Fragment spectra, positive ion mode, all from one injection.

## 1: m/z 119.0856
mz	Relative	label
55.9350	3
68.9826	5
86.9560	3
86.9930	17
87.9939	2
91.0240	4
91.0545	100	C7H7+ loss of C2H4
92.0580	3
105.0035	63
106.0044	4
108.9583	2
117.0699	6
119.0854	50	C9H11+ precursor
Annotation: The ion is C9H11+. Another ion of the same compound would help confirm this. Eluted at 817 s.

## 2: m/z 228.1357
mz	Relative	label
67.9349	8
71.0861	6	C5H11+
85.0011	5
98.9845	22	H4O4P+
111.0808	5	C7H11O+
114.0917	7
123.0058	6
127.0154	43	C2H8O4P+
129.1680	5
136.9640	6
155.0465	67	C4H12O4P+ loss of C4H11N
183.0781	100	C6H16O4P+ loss of C2H7N
Annotation: Likely formula C8H19O4P ([M+NH4]+, ion C8H23NO4P+). Class: Organic phosphoric acids and derivatives. Eluted at 801 s.
Chance of each structure for C8H19O4P [M+NH4]+: butyl diethyl phosphate, CCCCOP(=O)(OCC)OCC, p=0.40 | diethyl 2-methylpropyl phosphate, CCOP(=O)(OCC)OCC(C)C, p=0.03 | not listed, p=0.57

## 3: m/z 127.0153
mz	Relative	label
81.0704	2
84.9600	13
85.0649	2
98.9844	100	H4O4P+ loss of C2H4
102.9705	3
109.1015	4
113.0191	11
116.9948	4
Annotation: The ion is C2H8O4P+. Possibly formed in the source. Eluted at 801 s.

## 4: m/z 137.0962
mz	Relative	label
55.0184	4	C3H3O+ loss of C6H10
55.0548	4
57.0341	2
57.0705	2
67.0548	67	C5H7+ loss of C4H6O
69.0340	38	C4H5O+ loss of C5H8
69.0703	3
79.0546	11	C6H7+ loss of C3H6O
81.0703	41	C6H9+ loss of C3H4O
91.0546	31	C7H7+ loss of C2H6O
93.0702	63	C7H9+ loss of C2H4O
95.0496	11	C6H7O+ loss of C3H6
95.0859	100	C7H11+ loss of C2H2O
96.0891	3
107.0858	2
109.0648	7	C7H9O+ loss of C2H4
109.1014	47	C8H13+ loss of CO
119.0857	26	C9H11+ loss of H2O
137.0961	71	C9H13O+ precursor
Annotation: The ion is C9H13O+. Eluted at 815 s.

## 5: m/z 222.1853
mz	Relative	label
57.0705	7	C4H9+
77.9330	2
107.0854	3
111.0805	4	C7H11O+
121.0650	4
137.0963	5	C9H13O+ loss of C5H11N
149.0235	19
153.0906	4
163.1112	2
165.0907	6
166.0952	2
175.1481	5	C13H19+ loss of CH5NO
177.0553	10
177.1275	100	C12H17O+ loss of C2H7N
178.1301	7
193.1585	8	C13H21O+ loss of CH3N
222.1852	42	C14H24NO+ precursor
Annotation: The ion is C14H24NO+. Class: Benzene and substituted derivatives. Eluted at 814 s.

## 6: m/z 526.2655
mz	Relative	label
63.0414	5
70.0657	8	C4H8N+
72.0813	20	C4H10N+
84.0810	8	C5H10N+
86.0967	27	C5H12N+
120.0809	99	C8H10N+
127.0320	11
129.1021	8	C6H13N2O+
136.0756	15	C8H10NO+
177.1021	100	C10H13N2O+
202.0648	11	C15H8N+
205.0973	81	C11H13N2O2+
262.1183	48	C13H16N3O3+
265.1546	17	C14H21N2O3+
322.1768	9	C16H24N3O4+
363.1810	8
381.1940	43
409.1839	9
508.2522	10
Annotation: Likely formula C27H35N5O6 ([M+H]+, ion C27H36N5O6+). Class: Polypeptides. Eluted at 804 s.
Chance of each structure for C27H35N5O6 [M+H]+: CC(C)C(NC(=O)C(Cc1ccccc1)NC(=O)CNC(=O)C(Cc1ccccc1)NC(=O)CN)C(=O)O (in silico), p=0.18 | not listed, p=0.82

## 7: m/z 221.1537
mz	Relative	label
53.0132	3
54.9490	3
57.0704	34	C4H9+
83.0860	5	C6H11+
90.8977	3
109.1012	9	C8H13+
111.0806	22	C7H11O+
121.0645	8	C8H9O+
121.1012	4	C9H13+
133.1013	9	C10H13+ loss of C4H8O2
135.0809	5	C9H11O+ loss of C5H10O
135.1169	5	C10H15+ loss of C4H6O2
137.0961	19	C9H13O+ loss of C5H8O
153.0910	13	C9H13O2+ loss of C5H8
161.0961	5	C11H13O+ loss of C3H8O
163.1116	4	C11H15O+ loss of C3H6O
165.0909	24	C10H13O2+ loss of C4H8
175.1482	12	C13H19+ loss of CH2O2
176.1522	4
177.1274	100	C12H17O+ loss of C2H4O
193.1585	29	C13H21O+ loss of CO
203.1785	4
221.1537	27	C14H21O2+ precursor
Annotation: The ion is C14H21O2+. Eluted at 814 s.

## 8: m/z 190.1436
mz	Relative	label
54.0353	5
66.0556	5
69.0340	14	C4H5O+
71.0496	6	C4H7O+
90.9480	6
93.0701	13	C7H9+ loss of C2H11NO3
95.0858	75	C7H11+ loss of C2H9NO3
97.0382	5
99.0446	7	C5H7O2+ loss of C4H13NO
105.9354	5
109.1014	38	C8H13+ loss of CH7NO3
119.0857	20	C9H11+ loss of H9NO3
125.0298	4
135.0805	18
137.0960	100	C9H13O+ loss of 2 H2O + NH3
138.0990	6
155.1063	25	C9H15O2+ loss of H2O + NH3
163.0274	11
Annotation: Likely formula C9H16O3 ([M+NH4]+, ion C9H20NO3+). Eluted at 803 s.

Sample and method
Source: Pavona decussata
Instrument: ThermoTM Q-ExactiveTM mass spectrometer
Preparation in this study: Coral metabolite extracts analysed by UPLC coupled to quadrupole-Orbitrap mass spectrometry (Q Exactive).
This injection: material: coral
Dataset: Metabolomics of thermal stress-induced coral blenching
